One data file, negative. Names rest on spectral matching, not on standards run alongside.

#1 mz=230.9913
{"peaks": [[71.014,25,"C3H3O2- (CH5O7P lost)"],[72.993,5,"C2HO3- (C2H7O6P lost)"],[78.959,2],[89.024,3],[96.960,3],[115.003,54,"C4H3O4- (H5O5P lost)"],[133.014,100,"C4H5O5- (H3PO4 lost)"]]}
Call: Ion C4H8O9P-, likely [M-H]- of C4H9O9P; structure open. Elutes at 1.0 min. CE 35.

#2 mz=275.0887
{"peaks": [[82.030,2],[84.045,4,"C4H6NO- (C6H9NO6 lost)"],[102.056,42,"C4H8NO2- (C6H7NO5 lost)"],[109.077,1],[127.051,7,"C5H7N2O2- (C5H8O5 lost)"],[128.035,100,"C5H6NO3- (C5H9NO4 lost)"],[146.046,64,"C5H8NO4- (C5H7NO3 lost)"],[151.088,1],[169.098,2],[195.077,6,"C9H11N2O3- (CH4O4 lost)"],[213.088,2],[239.067,5,"C10H11N2O5- (2 H2O lost)"],[257.078,4],[275.088,7,"precursor"]]}
Call: Composition C10H15N2O7-; not identified further. Class: Carboxylic acids and derivatives. Elutes at 1.1 min. CE 35.

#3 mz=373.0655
{"peaks": [[84.045,2],[96.960,16],[102.056,20,"C4H8NO2-"],[109.077,2],[127.051,5,"C5H7N2O2-"],[128.035,100,"C5H6NO3-"],[133.014,2],[146.046,79,"C5H8NO4-"],[169.098,2],[195.077,8,"C9H11N2O3- (CH7O8P lost)"],[213.088,2],[239.067,7],[257.078,11],[275.088,73,"C10H15N2O7- (H3PO4 lost)"]]}
Call: C10H18N2O11P- fits the precursor and fragments; [M-H]- of C10H19N2O11P. Structure not assigned. Elutes at 1.1 min. CE 35.

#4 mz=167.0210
{"peaks": [[69.009,19,"C2HN2O- (C3H2N2O2 lost)"],[78.959,1],[95.014,18],[96.020,26,"C3H2N3O- (C2HNO2 lost)"],[97.004,6,"C3HN2O2- (C2H2N2O lost)"],[98.036,2],[123.009,9],[124.015,71,"C4H2N3O2- (HNCO lost)"],[132.868,2],[142.025,2],[149.969,1],[149.980,2],[150.000,2],[167.021,100,"precursor"]]}
Call: C5H4N4O3, seen as [M-H]-. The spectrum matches Uric acid, O=c1[nH]c(=O)c2[nH]c(=O)[nH]c2[nH]1 (MSI level 2). Compound class: Organoheterocyclic compounds > Imidazopyrimidines. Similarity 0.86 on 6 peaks. Elutes at 1.1 min. CE 35.

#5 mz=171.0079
{"peaks": [[65.008,1],[65.014,4,"C3HN2- (C2H3ClN2O lost)"],[73.948,1],[78.959,31],[80.974,45],[85.945,1],[92.025,54,"C4H2N3- (CH2ClNO lost)"],[96.960,2],[96.969,4],[114.056,1],[123.876,1],[135.031,100,"C5H3N4O- (HCl lost)"],[136.863,2],[157.032,1]]}
Call: Composition C5H4ClN4O-; not identified further. Elutes at 1.1 min. CE 35.

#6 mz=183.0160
{"peaks": [[69.009,88,"C2HN2O- (C3H2N2O3 lost)"],[69.879,19],[78.959,23],[96.020,68,"C3H2N3O- (C2HNO3 lost)"],[97.004,100,"C3HN2O2- (C2H2N2O2 lost)"],[99.029,20],[99.089,25],[112.999,24,"C3HN2O3- (C2H2N2O lost)"],[140.010,32,"C4H2N3O3- (HNCO lost)"],[183.016,36,"precursor"]]}
Call: Ion C5H3N4O4-, likely [M-H]- of C5H4N4O4; structure open. Elutes at 1.1 min. CE 35.
Possible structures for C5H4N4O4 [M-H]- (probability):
- 5-Hydroxyisourate, O=C1N=C(O)C2(O)NC(O)=NC2=N1 0.35
- 1,3,6,8-Tetraazaspiro[4.4]nonane-2,4,7,9-tetrone, O=C1NC(=O)C2(N1)NC(=O)NC2=O 0.14
- 7-hydroxy-3,9-dihydropurine-2,6,8-trione, O=c1[nH]c(=O)c2c([nH]1)[nH]c(=O)n2O 0.09
- O=C1NC(=O)C23NC(=O)NC2(N1)O3 0.07
- something else 0.35

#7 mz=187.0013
{"peaks": [[78.959,84,"O3P- (C3H8O4 lost)"],[88.988,1],[89.024,1],[96.969,100,"H2O4P- (C3H6O3 lost)"],[108.020,3],[115.020,3],[151.026,13]]}
Call: Ion C3H8O7P-, likely [M-H]- of C3H9O7P; structure open. Elutes at 1.2 min. CE 35.
Possible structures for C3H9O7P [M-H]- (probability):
- [(2R)-2,3,3-trihydroxypropyl] dihydrogen phosphate, O=P(O)(O)OCC(O)C(O)O 0.32
- 1,2,3-trihydroxypropyl dihydrogen phosphate, O=P(O)(O)OC(O)C(O)CO 0.11
- 2,2,3-trihydroxypropyl dihydrogen phosphate, O=P(O)(O)OCC(O)(O)CO 0.06
- CC(O)C(O)(O)OP(=O)(O)O (in silico) 0.03
- something else 0.48

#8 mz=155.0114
{"peaks": [[62.964,22],[78.959,100,"O3P- (C3H8O2 lost)"],[80.974,37,"H2O3P- (C3H6O2 lost)"],[96.969,65,"H2O4P- (C3H6O lost)"],[126.903,11],[136.917,5],[155.011,6,"precursor"]]}
Call: Composition C3H8O5P-; not identified further. Class: Organic phosphonic acids and derivatives. Elutes at 1.2 min. CE 35.

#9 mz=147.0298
{"peaks": [[57.034,20,"C3H5O- (C2H2O4 lost)"],[59.014,4],[61.988,10],[64.894,3],[78.959,8],[85.029,28,"C4H5O2- (CH2O3 lost)"],[87.009,3],[89.024,100,"C3H5O3- (C2H2O2 lost)"],[101.024,20,"C4H5O3- (CH2O2 lost)"],[103.040,15,"C4H7O3- (CO2 lost)"],[108.978,3],[110.985,4],[129.019,57,"C5H5O4- (H2O lost)"],[147.030,8,"precursor"]]}
Call: Composition C5H7O5-; not identified further. Elutes at 1.5 min. CE 35.

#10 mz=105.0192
{"peaks": [[51.076,15],[59.014,19,"C2H3O2- (CH2O2 lost)"],[75.009,76,"C2H3O3- (CH2O lost)"],[75.011,13],[87.009,16,"C3H3O3- (H2O lost)"],[95.910,15],[100.866,13],[105.019,100,"precursor"]]}
Call: Composition C3H5O4-; not identified further. Elutes at 1.6 min. CE 35.

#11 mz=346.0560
{"peaks": [[78.959,100,"O3P-"],[96.969,25,"H2O4P-"],[134.047,14,"C5H4N5-"],[138.980,1,"C2H4O5P-"],[150.980,3,"C3H4O5P- (C7H9N5O2 lost)"],[192.991,1,"C5H6O6P- (C5H7N5O lost)"],[211.001,2],[346.056,23,"precursor"]]}
Call: [M-H]- of adenosine 5'-monophosphate (C10H14N5O7P); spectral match. Nc1ncnc2c1ncn2C1OC(COP(=O)(O)O)C(O)C1O The isomer 3'-AMP (Nc1ncnc2c1ncn2C1OC(CO)C(OP(=O)(O)O)C1O) fits about as well. Compound class: Purine nucleotides. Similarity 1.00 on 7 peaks. Elutes at 1.6 min. CE 35.

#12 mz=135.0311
{"peaks": [[59.014,1],[65.014,25,"C3HN2- (C2H2N2O lost)"],[66.010,8],[75.009,4],[78.959,11],[87.009,1],[89.024,57],[92.025,100,"C4H2N3- (HNCO lost)"],[96.969,10],[99.926,6],[133.015,2],[135.031,68,"precursor"]]}
Call: Composition C5H3N4O-; not identified further. Elutes at 1.8 min. CE 35.

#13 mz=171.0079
{"peaks": [[65.014,4,"C3HN2- (C2H3ClN2O lost)"],[78.034,3],[92.025,54,"C4H2N3- (CH2ClNO lost)"],[102.956,5],[119.897,3],[125.037,3],[126.881,12],[135.031,100,"C5H3N4O- (HCl lost)"]]}
Call: Composition C5H4ClN4O-; not identified further. Elutes at 1.9 min. CE 35.
Possible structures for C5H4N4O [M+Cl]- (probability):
- Hypoxanthine, Oc1ncnc2nc[nH]c12 0.30
- something else 0.70

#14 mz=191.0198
{"peaks": [[57.034,6,"C3H5O- (C3H2O6 lost)"],[58.959,1],[59.014,1,"C2H3O2- acetate or sugar cross-ring ion"],[61.988,10],[67.019,5,"C4H3O- (C2H4O6 lost)"],[85.029,30,"C4H5O2- (C2H2O5 lost)"],[87.008,55,"C3H3O3- (C3H4O4 lost)"],[102.948,3],[111.008,100,"C5H3O3- (CH4O4 lost)"],[129.019,4,"C5H5O4- (CH2O3 lost)"],[173.009,1],[191.019,7,"precursor"]]}
Call: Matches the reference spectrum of Citric acid. Formula C6H8O7, ion [M-H]-, structure O=C(O)CC(O)(CC(=O)O)C(=O)O. Belongs to Organic acids and derivatives / Carboxylic acids and derivatives. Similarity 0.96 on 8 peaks. Elutes at 1.9 min. CE 35.

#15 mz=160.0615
{"peaks": [[61.988,8],[72.045,8,"C3H6NO- (C3H4O3 lost)"],[74.024,100,"C2H4NO2- (C4H6O2 lost)"],[78.030,3],[79.075,4],[98.024,28,"C4H4NO2- (C2H6O2 lost)"],[98.061,4,"C5H8NO- (CH2O3 lost)"],[116.035,7,"C4H6NO3- (C2H4O lost)"],[116.928,6],[122.038,3],[160.061,5,"precursor"]]}
Call: Ion C6H10NO4-, likely [M-H]- of C6H11NO4; structure open. Elutes at 2.0 min. CE 35.
Possible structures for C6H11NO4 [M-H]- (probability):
- N-acetyl-threonine, CC(=O)NC(C(=O)O)C(C)O 0.26
- 3-hydroxybutyroyl glycine, CC(O)CC(=O)NCC(=O)O 0.05
- something else 0.69

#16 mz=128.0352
{"peaks": [[53.925,1],[57.029,1],[80.933,1],[82.030,2,"C4H4NO- (CH2O2 lost)"],[84.045,2,"C4H6NO- (CO2 lost)"],[86.896,1],[128.035,100,"precursor"]]}
Call: Composition C5H6NO3-; not identified further. Elutes at 2.1 min. CE 35.

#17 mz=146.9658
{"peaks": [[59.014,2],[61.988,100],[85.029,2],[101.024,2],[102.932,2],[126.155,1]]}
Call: Not annotated. Elutes at 2.2 min. CE 35.

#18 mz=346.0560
{"peaks": [[78.959,100,"O3P-"],[96.969,33,"H2O4P-"],[110.089,1],[134.047,11,"C5H4N5-"],[135.031,6],[138.980,2,"C2H4O5P-"],[150.980,3,"C3H4O5P- (C7H9N5O2 lost)"],[211.001,2,"C5H8O7P- (C5H5N5 lost)"],[251.169,1],[302.807,1],[346.055,15,"precursor"]]}
Call: adenosine 5'-monophosphate, C10H14N5O7P, [M-H]-, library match (level 2). SMILES Nc1ncnc2c1ncn2C1OC(COP(=O)(O)O)C(O)C1O Alternative with the same formula: 2'-Deoxyguanosine 5'-monophosphate (Nc1nc(=O)c2ncn(C3CC(O)C(COP(=O)(O)O)O3)c2[nH]1). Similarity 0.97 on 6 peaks. Elutes at 2.3 min. CE 35.

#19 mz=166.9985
{"peaks": [[72.993,5],[78.959,12],[94.048,5],[95.014,100,"C5H3O2- (C2O3 lost)"],[98.955,14],[121.029,7],[123.009,42],[133.080,5],[163.872,6],[166.999,8,"precursor"]]}
Call: Ion C7H3O5-, likely [M-H]- of C7H4O5; structure open. Elutes at 2.3 min. CE 35.
Possible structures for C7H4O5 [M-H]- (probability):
- 6-hydroxy-3,4-dioxocyclohexa-1,5-diene-1-carboxylic acid, O=C(O)C1=CC(=O)C(=O)C=C1O 0.37
- 6-formyl-4-oxopyran-2-carboxylic acid, O=Cc1cc(=O)cc(C(=O)O)o1 0.10
- 2-oxo-3-(5-oxofuran-2-ylidene)propanoic acid, O=C1C=CC(=CC(=O)C(=O)O)O1 0.07
- 3-(2,5-dioxofuran-3-yl)prop-2-enoic acid, O=C(O)C=CC1=CC(=O)OC1=O 0.04
- something else 0.42

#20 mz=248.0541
{"peaks": [[72.009,10,"C2H2NO2- (C8H9NaO3 lost)"],[83.014,4,"C4H3O2- (C6H8NNaO3 lost)"],[93.034,9,"C6H5O- (C4H6NNaO4 lost)"],[96.960,12],[107.050,11,"C7H7O- (C3H4NNaO4 lost)"],[112.985,11,"C2H2NaO4- (C8H9NO lost)"],[119.050,24,"C8H7O- (C2H4NNaO4 lost)"],[157.967,6],[163.040,25,"C9H7O3- (CH4NNaO2 lost)"],[175.978,7],[180.066,100,"C9H10NO3- (CHNaO2 lost)"],[180.912,5],[202.048,19,"C9H9NNaO3- (CH2O2 lost)"],[203.973,4]]}
Call: Composition C10H11NNaO5-; not identified further. Another ion of the same compound would help confirm this. Elutes at 2.4 min. CE 35.

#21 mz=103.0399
{"peaks": [[57.034,7,"C3H5O- (CH2O2 lost)"],[59.014,100,"C2H3O2- (C2H4O lost)"],[75.009,3],[103.040,19,"precursor"]]}
Call: Composition C4H7O3-; not identified further. Elutes at 2.5 min. CE 35.

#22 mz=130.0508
{"peaks": [[61.988,59],[88.040,100,"C3H6NO2- (C2H2O lost)"],[130.051,6,"precursor"]]}
Call: Composition C5H8NO3-; not identified further. Elutes at 2.5 min. CE 35.

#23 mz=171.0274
{"peaks": [[59.014,73,"C2H3O2- (C3H5NaO3 lost)"],[103.040,100,"C4H7O3- (CHNaO2 lost)"],[142.963,13],[149.955,10],[149.971,13],[149.979,15],[149.987,31],[149.995,21],[150.003,17],[150.011,14],[150.049,12]]}
Call: Composition C5H8NaO5-; not identified further. Another ion of the same compound would help confirm this. Elutes at 2.5 min. CE 35.

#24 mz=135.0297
{"peaks": [[59.014,2],[67.948,1],[71.014,2],[75.008,10,"C2H3O3- (C2H4O2 lost)"],[87.009,3],[89.024,100,"C3H5O3- (CH2O2 lost)"],[92.025,2],[99.974,1],[109.137,2],[135.030,4,"precursor"]]}
Call: Composition C4H7O5-; not identified further. Elutes at 2.9 min. CE 35.

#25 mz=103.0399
{"peaks": [[57.034,99,"C3H5O- (CH2O2 lost)"],[59.014,67,"C2H3O2- (C2H4O lost)"],[77.969,7],[97.957,6],[103.040,100,"precursor"]]}
Call: Composition C4H7O3-; not identified further. Elutes at 2.9 min. CE 35.

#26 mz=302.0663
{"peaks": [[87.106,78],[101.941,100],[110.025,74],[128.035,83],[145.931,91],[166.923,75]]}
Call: Not annotated. Elutes at 3.0 min. CE 35.

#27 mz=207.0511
{"peaks": [[59.014,39,"C2H3O2- (C5H8O5 lost)"],[71.014,9,"C3H3O2- (C4H8O5 lost)"],[73.029,82,"C3H5O2- (C4H6O5 lost)"],[73.946,30],[75.008,90,"C2H3O3- (C5H8O4 lost)"],[89.024,8,"C3H5O3- (C4H6O4 lost)"],[101.024,22,"C4H5O3- (C3H6O4 lost)"],[101.941,57],[117.936,16],[118.993,15],[135.030,100,"C4H7O5- (C3H4O2 lost)"],[145.930,16],[161.045,50,"C6H9O5- (CH2O2 lost)"],[162.983,13]]}
Call: Composition C7H11O7-; not identified further. Elutes at 3.2 min. CE 35.

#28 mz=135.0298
{"peaks": [[58.945,1],[75.008,8,"C2H3O3- (C2H4O2 lost)"],[75.011,1],[75.903,1],[89.024,100,"C3H5O3- (CH2O2 lost)"],[92.026,2],[99.925,2],[135.030,4,"precursor"]]}
Call: Composition C4H7O5-; not identified further. Elutes at 3.3 min. CE 35.

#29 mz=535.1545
{"peaks": [[135.031,61,"C5H3N4O-"],[267.073,100],[268.077,1]]}
Call: Composition C20H23N8O10-; not identified further. Class: Purine nucleosides. Elutes at 3.4 min. CE 35.

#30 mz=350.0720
{"peaks": [[78.959,2],[87.008,100,"C3H3O3-"],[98.061,14,"C5H8NO-"],[100.040,2],[133.015,7],[149.889,2],[149.970,3],[149.978,2],[149.986,3],[149.994,3],[150.001,2],[150.042,28,"C5H4N5O-"],[170.046,10,"C7H8NO4- (C4H5N4NaO3 lost)"],[282.084,16,"C10H12N5O5- (CHNaO2 lost)"]]}
Call: Composition C11H13N5NaO7-; not identified further. Class: Purine nucleosides. Another ion of the same compound would help confirm this. Elutes at 3.5 min. CE 35.

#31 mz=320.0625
{"peaks": [[84.045,1],[86.024,6,"C3H4NO2-"],[110.024,100,"C5H4NO2-"],[111.008,8,"C5H3O3-"],[116.928,2],[128.035,25,"C5H6NO3- (C6H8O7 lost)"],[146.046,2],[152.071,1],[172.061,3],[196.061,3],[216.052,2],[240.051,24,"C10H10NO6- (CH4O4 lost)"],[284.041,2],[302.052,2]]}
Call: Ion C11H14NO10-, likely [M-H]- of C11H15NO10; structure open. Class: Carboxylic acids and derivatives. Elutes at 3.6 min. CE 35.
Possible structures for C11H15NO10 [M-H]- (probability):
- O=C(O)CCC(NC(=O)CC(O)(CC(=O)O)C(=O)O)C(=O)O 0.47
- O=C(O)CCC(NC(=O)C(O)(CC(=O)O)CC(=O)O)C(=O)O 0.30
- something else 0.23

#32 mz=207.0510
{"peaks": [[59.014,46,"C2H3O2- (C5H8O5 lost)"],[71.014,12,"C3H3O2- (C4H8O5 lost)"],[73.029,77,"C3H5O2- (C4H6O5 lost)"],[73.946,19],[75.003,10],[75.008,78,"C2H3O3- (C5H8O4 lost)"],[101.024,19,"C4H5O3- (C3H6O4 lost)"],[101.941,42],[117.936,19],[118.993,13],[135.030,100,"C4H7O5- (C3H4O2 lost)"],[145.931,19],[161.045,46,"C6H9O5- (CH2O2 lost)"],[162.983,14]]}
Call: Composition C7H11O7-; not identified further. Elutes at 3.6 min. CE 35.

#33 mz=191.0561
{"peaks": [[55.019,6,"C3H3O- (C4H8O5 lost)"],[56.943,8],[58.959,19],[59.014,8,"C2H3O2- (C5H8O4 lost)"],[61.988,5],[73.029,6,"C3H5O2- (C4H6O4 lost)"],[85.029,5,"C4H5O2- (C3H6O4 lost)"],[87.009,15,"C3H3O3- (C4H8O3 lost)"],[99.009,100,"C4H3O3- (C3H8O3 lost)"],[102.948,61],[111.008,23,"C5H3O3- (C2H8O3 lost)"],[142.975,5],[146.898,6],[146.939,8]]}
Call: Composition C7H11O6-; not identified further. Elutes at 3.8 min. CE 35.

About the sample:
Species: Homo sapiens
Acquired on: Thermo Fusion Tribrid Orbitrap
Sample metadata: treatment: before FMT-AID; clinical group: ulcerative colitis; material: colon biopsy; sample source: Biopsy; factor: Pre-FMT; chromatography: Reversed phase; ACQUITY UPLC CSH C18 (100 x 1 mm, 1.7 um)
Title: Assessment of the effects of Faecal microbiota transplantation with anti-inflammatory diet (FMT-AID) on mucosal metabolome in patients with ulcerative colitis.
